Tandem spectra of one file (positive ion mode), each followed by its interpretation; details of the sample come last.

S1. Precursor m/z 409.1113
247.058 (100, C11H12NaO5+), 409.111 (55, precursor), 185.042 (13, C6H10NaO5+)
Annotation?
C17H22NaO10+; most likely C17H22O10 as [M+Na]+. No structure assigned. Estimated probability 0.96. RT 4.0 min.

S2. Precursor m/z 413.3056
271.205 (100, C19H27O+), 85.065 (54, C5H9O+), 413.304 (54, precursor), 253.195 (37, C19H25+), 395.295 (33, C27H39O2+ loss of H2O), 299.237 (26, C21H31O+), 281.227 (15, C21H29+), 141.091 (9, C8H13O2+), 255.210 (9, C19H27+), 377.284 (8, C27H37O+ loss of 2 H2O), 147.117 (7, C11H15+), 273.221 (6, C19H29O+), 171.117 (5, C13H15+), 125.096 (5, C8H13O+), 121.101 (4, C9H13+), 173.133 (4, C13H17+), 107.086 (4), 143.086 (4), 159.117 (4), 161.133 (4), 67.055 (3), 145.100 (3), 109.102 (3), 269.190 (3)
What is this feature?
Composition C27H41O3+; not identified further. Likely class: Steroids and steroid derivatives. Estimated probability 0.99. RT 5.8 min.

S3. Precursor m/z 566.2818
207.101 (100, C12H15O3+), 127.039 (65, C6H7O3+), 145.049 (62, C6H9O4+), 163.060 (54, C6H11O5+), 103.040 (32, C4H7O3+), 85.029 (29, C4H5O2+), 307.101 (20, C22H13NO+•), 176.084 (19, C11H12O2+•), 205.071 (12, C8H13O6+), 161.132 (10, C12H17+), 179.143 (8, C12H19O+), 207.137 (8), 137.975 (7), 225.148 (7, C13H21O3+), 332.988 (6), 62.964 (5), 286.168 (5), 377.148 (5)
Annotation?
Composition C25H44NO13+; not identified further. Estimated probability 1.00. RT 4.5 min.

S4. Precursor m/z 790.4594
271.205 (100, C19H27O+), 289.216 (72, C19H29O2+), 413.305 (62, C27H41O3+), 253.195 (37, C19H25+), 395.294 (37, C27H39O2+), 431.315 (27, C27H43O4+), 451.269 (23, C25H39O7+), 593.367 (15, C33H53O9+), 85.029 (15, C4H5O2+), 433.259 (15, C25H37O6+), 145.049 (12, C6H9O4+), 273.221 (12, C19H29O+), 755.419 (10, C39H63O14+ loss of H2O + NH3), 255.211 (8, C19H27+), 613.322 (8, C31H49O12+), 127.039 (7, C6H7O3+), 299.237 (7, C21H31O+), 85.065 (7, C5H9O+), 377.283 (6, C27H37O+), 163.060 (5, C6H11O5+), 281.226 (5, C21H29+), 97.029 (4), 141.091 (3)
What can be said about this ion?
C39H68NO15+; most likely C39H64O15 as [M+NH4]+. No structure assigned. Likely class: Steroids and steroid derivatives. Estimated probability 1.00. RT 5.8 min.

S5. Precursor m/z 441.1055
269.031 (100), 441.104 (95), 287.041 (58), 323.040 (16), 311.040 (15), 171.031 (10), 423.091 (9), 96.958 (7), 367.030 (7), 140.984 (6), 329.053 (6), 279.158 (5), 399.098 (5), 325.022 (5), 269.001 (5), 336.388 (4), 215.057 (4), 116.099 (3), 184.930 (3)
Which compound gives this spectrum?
No annotation. RT 4.9 min.

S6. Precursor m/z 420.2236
159.117 (100, C12H15+), 205.122 (48, C13H17O2+), 177.128 (17, C12H17O+), 223.133 (15, C13H19O3+), 119.086 (14, C9H11+), 241.143 (6, C13H21O4+), 336.361 (6), 85.029 (6, C4H5O2+), 105.070 (5, C8H9+), 195.138 (5, C12H19O2+), 145.050 (3), 216.756 (3)
What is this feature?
C19H34NO9+; most likely C19H30O9 as [M+NH4]+. No structure assigned. Estimated probability 0.97. RT 4.1 min.

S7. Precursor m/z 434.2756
191.143 (100, C13H19O+), 209.154 (56, C13H21O2+), 227.164 (50, C13H23O3+), 173.132 (47, C13H17+), 179.143 (27, C12H19O+), 161.132 (25, C12H17+), 151.112 (15, C10H15O+), 131.086 (4), 133.102 (3)
Which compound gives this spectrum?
C21H40NO8+; most likely C21H36O8 as [M+NH4]+. No structure assigned. Estimated probability 0.93. RT 4.0 min.

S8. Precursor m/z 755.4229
269.190 (100, C19H25O+), 287.201 (29, C19H27O2+), 449.256 (27, C25H37O7+), 251.179 (24, C19H23+), 593.361 (23), 413.305 (12, C27H41O3+), 85.029 (10, C4H5O2+), 207.065 (9, C11H11O4+), 145.050 (9, C6H9O4+), 115.076 (7, C6H11O2+), 745.861 (7), 97.029 (6, C5H5O2+), 281.225 (5, C21H29+), 169.121 (5), 139.076 (5, C8H11O2+), 241.195 (5, C18H25+), 395.292 (5), 293.895 (5), 486.785 (5), 457.815 (4), 125.162 (4), 313.190 (4), 99.139 (4), 104.978 (4), 69.895 (4), 59.908 (4), 82.106 (3)
Annotation?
Composition C39H63O14+; not identified further. Likely class: Steroids and steroid derivatives. Estimated probability 0.99. RT 5.3 min.

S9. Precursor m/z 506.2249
85.029 (100, C4H5O2+), 165.091 (93, C10H13O2+), 145.049 (89, C6H9O4+), 127.039 (43, C6H7O3+), 97.029 (22, C5H5O2+), 163.060 (20, C6H11O5+), 137.060 (10, C8H9O2+), 91.039 (8, C3H7O3+), 109.029 (7, C6H5O2+), 69.034 (5, C4H5O+), 61.029 (4, C2H5O2+), 99.045 (4, C5H7O2+), 133.065 (4, C9H9O+), 124.052 (3), 144.066 (3)
Best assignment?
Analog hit: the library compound | C=CCc1ccc(OC2OC(COC3OC(CO)C(O)C(O)C3O)C(O)C(O)C2O)c(O)c1 | [M+NH4]+ | delta +14.0157 | +CH2. That gives C22H32O12 ([M+NH4]+). Reads as one more CH2 (methylated form or homolog). Treat the relationship as a lead only. RT 4.6 min.

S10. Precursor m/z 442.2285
145.050 (100, C6H9O4+), 85.029 (92, C4H5O2+), 127.039 (46, C6H7O3+), 163.060 (31, C6H11O5+), 97.029 (17, C5H5O2+), 83.086 (8, C6H11+), 91.039 (8, C3H7O3+), 109.029 (5, C6H5O2+), 71.050 (4, C4H7O+), 139.076 (4, C8H11O2+), 209.117 (4, C12H17O3+), 69.034 (4, C4H5O+), 61.029 (4), 245.139 (4), 263.149 (3), 99.044 (3)
What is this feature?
C18H36NO11+; most likely C18H32O11 as [M+NH4]+. No structure assigned. Likely class: Fatty Acyls. Estimated probability 0.99. RT 3.9 min.

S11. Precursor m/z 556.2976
215.164 (100, C12H23O3+), 137.133 (38, C10H17+), 179.143 (13, C12H19O+), 197.154 (10, C12H21O2+), 85.029 (7, C4H5O2+), 145.050 (7, C6H9O4+), 161.132 (4, C12H17+), 127.040 (3), 81.070 (3)
Annotation?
C24H46NO13+; most likely C24H42O13 as [M+NH4]+. No structure assigned. Likely class: Fatty Acyls. Estimated probability 0.99. RT 4.7 min.

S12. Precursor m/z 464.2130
145.049 (100, C6H9O4+), 85.029 (82, C4H5O2+), 127.039 (42, C6H7O3+), 163.060 (37, C6H11O5+), 97.029 (15, C5H5O2+), 336.372 (8), 105.070 (6, C8H9+), 69.034 (6, C4H5O+), 109.029 (5, C6H5O2+), 336.339 (4), 130.113 (4), 130.917 (4), 336.409 (4), 311.311 (4), 81.975 (3), 249.112 (3)
What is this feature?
C20H34NO11+; most likely C20H30O11 as [M+NH4]+. No structure assigned. Likely class: Organooxygen compounds. Estimated probability 0.98. RT 3.9 min.
Ranked candidates for C20H30O11 [M+NH4]+: OCC1OC(OCC2OC(OCCc3ccccc3)C(O)C(O)C2O)C(O)C(O)C1O (0.13) | Phenethyl sophoroside, OCC1OC(OC2C(OCCc3ccccc3)OC(CO)C(O)C2O)C(O)C(O)C1O (0.07) | something else (0.80)

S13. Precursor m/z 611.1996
303.086 (100, C16H15O6+), 85.029 (24, C4H5O2+), 287.055 (23), 71.050 (20, C4H7O+), 263.055 (13, C13H11O6+), 195.029 (11, C9H7O5+), 129.055 (11, C6H9O3+), 345.096 (6, C18H17O7+), 177.055 (6, C10H9O3+), 369.098 (5, C20H17O7+), 413.125 (5, C22H21O8+), 219.030 (5, C11H7O5+), 281.067 (4, C13H13O7+), 153.020 (4), 245.045 (3, C13H9O5+), 171.029 (3, C7H7O5+)
Best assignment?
Level 2: Neohesperidin | C28H34O15 | [M+H]+ | c12cc(OC3OC(CO)C(O)C(O)C3OC3OC(C)C(O)C(O)C3O)cc(O)c1C(=O)CC(c1ccc(OC)c(O)c1)O2 The isomer Hesperidin (COc1ccc(C2CC(=O)c3c(O)cc(OC4OC(COC5OC(C)C(O)C(O)C5O)C(O)C(O)C4O)cc3O2)cc1O) fits about as well. Belongs to Phenylpropanoids and polyketides / Flavonoids. RT 4.8 min.

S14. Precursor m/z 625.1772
487.124 (100, C24H23O11+), 355.081 (98, C19H15O7+), 409.091 (87), 439.103 (71), 469.113 (64), 457.114 (57, C23H21O10+), 451.103 (54), 511.125 (42, C26H23O11+), 433.092 (40), 553.133 (39, C28H25O12+ loss of H8O4), 385.090 (39), 421.092 (36), 367.081 (34, C20H15O7+), 571.143 (33, C28H27O13+ loss of 3 H2O), 379.082 (28), 529.133 (24, C26H25O12+ loss of C2H8O4), 505.131 (23), 541.135 (19, C27H25O12+ loss of CH8O4), 337.070 (18, C19H13O6+), 325.072 (18, C18H13O6+), 589.153 (17, C28H29O14+ loss of 2 H2O), 493.114 (11, C26H21O10+), 475.109 (10, C19H23O14+), 391.079 (10), 535.124 (10, C28H23O11+ loss of H10O5), 607.167 (10, C28H31O15+ loss of H2O), 523.122 (9, C27H23O11+), 395.113 (8, C22H19O7+)
Best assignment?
Composition C28H33O16+; not identified further. Estimated probability 1.00. RT 3.9 min.

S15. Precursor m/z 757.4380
271.205 (100, C19H27O+), 451.269 (93, C25H39O7+), 289.216 (47, C19H29O2+), 253.195 (46, C19H25+), 595.384 (42, C33H55O9+), 85.029 (22, C4H5O2+), 415.320 (14, C27H43O3+), 147.117 (14, C11H15+), 433.331 (11, C27H45O4+), 145.050 (8, C6H9O4+), 127.039 (7, C6H7O3+), 184.073 (6), 115.076 (6, C6H11O2+), 97.029 (6, C5H5O2+), 397.312 (5, C27H41O2+), 415.253 (5, C18H39O10+), 283.242 (5, C21H31+), 145.101 (5, C11H13+), 229.195 (4, C17H25+), 143.086 (4, C11H11+), 159.117 (4), 169.122 (4), 433.256 (4), 95.086 (3), 171.117 (3), 69.071 (3), 181.122 (3)
What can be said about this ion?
C39H65O14+; most likely C39H64O14 as [M+H]+. No structure assigned. Likely class: Steroids and steroid derivatives. Estimated probability 0.95. RT 5.4 min.

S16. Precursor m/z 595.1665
457.113 (100, C23H21O10+), 379.081 (78), 325.070 (71, C18H13O6+), 409.091 (65), 427.103 (60, C22H19O9+), 439.102 (51), 421.092 (45), 337.070 (41, C19H13O6+), 355.081 (38, C19H15O7+), 481.113 (34, C25H21O10+), 541.133 (31, C27H25O12+ loss of 3 H2O), 391.081 (30), 523.123 (29, C27H23O11+ loss of H8O4), 403.081 (27), 511.124 (22, C26H23O11+ loss of CH8O4), 559.144 (21, C27H27O13+ loss of 2 H2O), 349.070 (20), 307.060 (18, C18H11O5+), 499.123 (18, C25H23O11+ loss of C2H8O4), 475.123 (17), 295.060 (14, C17H11O5+), 505.114 (14, C27H21O10+ loss of H10O5), 463.102 (14, C25H19O9+), 445.092 (10, C25H17O8+), 361.071 (10), 577.155 (10), 529.134 (8), 433.091 (6, C24H17O8+)
Which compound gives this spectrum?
[M+H]+, C27H30O15, O=c1cc(-c2ccc(O)cc2)oc2c(C3OC(CO)C(O)C(O)C3O)c(O)c(C3OC(CO)C(O)C(O)C3O)c(O)c12, Vicenin 2 [level 2]. RT 3.8 min.

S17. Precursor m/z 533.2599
127.039 (100, C6H7O3+), 145.050 (78, C6H9O4+), 163.060 (75, C6H11O5+), 103.039 (71, C4H7O3+), 85.029 (60, C4H5O2+), 97.065 (24, C6H9O+), 533.255 (20, precursor), 336.379 (16), 97.029 (12, C5H5O2+), 271.080 (10, C12H15O7+), 191.142 (10), 307.104 (10, C12H19O9+), 99.044 (9, C5H7O2+), 227.164 (9, C13H23O3+), 187.060 (9, C8H11O5+), 485.847 (9), 205.070 (9), 209.154 (9, C13H21O2+), 473.571 (7), 149.133 (6, C11H17+), 54.930 (5)
What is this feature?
C25H41O12+; most likely C25H40O12 as [M+H]+. No structure assigned. Likely class: Saccharolipids. Estimated probability 0.95. RT 4.6 min.

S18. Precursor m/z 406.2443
191.143 (100, C13H19O+), 173.133 (78, C13H17+), 209.154 (56, C13H21O2+), 151.112 (31, C10H15O+), 161.133 (22, C12H17+), 179.143 (18, C12H19O+), 227.164 (14, C13H23O3+), 131.085 (12, C10H11+), 163.149 (7, C12H19+), 85.029 (6, C4H5O2+), 133.102 (5, C10H13+), 81.071 (4), 197.154 (4), 145.050 (3)
Best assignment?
C19H36NO8+; most likely C19H32O8 as [M+NH4]+. No structure assigned. Likely class: Prenol lipids. Estimated probability 0.97. RT 4.1 min.
Ranked candidates for C19H32O8 [M+NH4]+: CC(=O)CCC1=C(C)C(OC2OC(CO)C(O)C(O)C2O)C(O)CC1(C)C (0.20) | something else (0.80)

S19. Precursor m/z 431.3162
289.216 (100, C19H29O2+), 271.205 (54, C19H27O+), 253.195 (13, C19H25+), 431.315 (12, precursor), 85.065 (6), 413.303 (4, C27H41O3+ loss of H2O), 395.293 (4, C27H39O2+ loss of 2 H2O)
What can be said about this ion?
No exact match. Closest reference: Chlorogenin, CC1CCC2(OC1)OC1CC3C4CC(O)C5CC(O)CCC5(C)C4CCC3(C)C1C2C ([M+H]+ 433.3312), shifted by -2.0157 (-H2). That gives C27H42O4 ([M+H]+). Likely change: two fewer hydrogens (one more ring or double bond). Treat the relationship as a lead only. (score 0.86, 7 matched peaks). RT 5.8 min.

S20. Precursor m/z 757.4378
271.206 (100, C19H27O+), 451.269 (95, C25H39O7+), 253.195 (50, C19H25+), 289.216 (49, C19H29O2+), 595.384 (16, C33H55O9+), 147.117 (15, C11H15+), 115.075 (13, C6H11O2+), 85.029 (12, C4H5O2+), 283.242 (7, C21H31+), 167.107 (6, C10H15O2+), 145.050 (5, C6H9O4+), 415.321 (5, C27H43O3+), 397.310 (5, C27H41O2+), 243.210 (5, C18H27+), 757.434 (5, precursor), 171.117 (5, C13H15+), 145.101 (4, C11H13+), 159.117 (4, C12H15+), 69.071 (4, C5H9+), 119.086 (4, C9H11+), 173.133 (4, C13H17+), 127.039 (4), 415.251 (4), 273.221 (4), 109.065 (4), 143.086 (3), 301.253 (3), 197.133 (3)
Annotation?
C39H65O14+; most likely C39H64O14 as [M+H]+. No structure assigned. Estimated probability 0.95. RT 4.6 min.

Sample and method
Species: Hechtia texensis
Mass spectrometer: Orbitrap Fusion
Run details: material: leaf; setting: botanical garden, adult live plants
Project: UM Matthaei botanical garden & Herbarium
